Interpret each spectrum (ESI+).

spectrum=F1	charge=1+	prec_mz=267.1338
267.1335 100 <C13H19N2O4+ (precursor)>
120.0810 70 <C8H10N+>
74.0607 40 <C3H8NO+>
166.0863 31 <C9H12NO2+>
249.1234 16 <C13H17N2O3+ (loss of H2O)>
220.0093 13
221.1279 7
235.0711 6
220.0224 4
207.1020 3
235.1076 3
249.1599 3
207.1125 3
149.0957 3
ID: C13H18N2O4, [M+H]+: H-Thr-Phe-OH or an isomer (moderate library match). CC(O)C(N)C(=O)NC(Cc1ccccc1)C(=O)O. tR 113 s.

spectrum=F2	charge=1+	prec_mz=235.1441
235.1437 100 <C13H19N2O2+ (precursor)>
203.1179 88 <C12H15N2O+ (loss of CH4O)>
217.1335 11 <C13H17N2O+ (loss of H2O)>
217.1067 6
175.1230 3
ID: The ion is C13H19N2O2+. tR 135 s.

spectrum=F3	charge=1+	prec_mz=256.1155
215.0889 100 <C8H16NaO5+ (loss of C2H3N)>
256.1170 49 <C10H19NNaO5+ (precursor)>
228.1817 23
220.9306 16
238.1434 15
238.1073 14
162.0552 10
220.9557 9
112.0872 8
150.0916 8 <C9H12NO+>
157.1086 8
220.9450 7
70.0659 7 <C4H8N+>
224.0919 7
ID: The ion is C10H19NNaO5+. This ion alone may not settle the call. tR 108 s.

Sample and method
Source given for the study: environmental samples
Method: laboratory 8
Material: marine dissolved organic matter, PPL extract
Extract: PPL solid-phase extraction
Study: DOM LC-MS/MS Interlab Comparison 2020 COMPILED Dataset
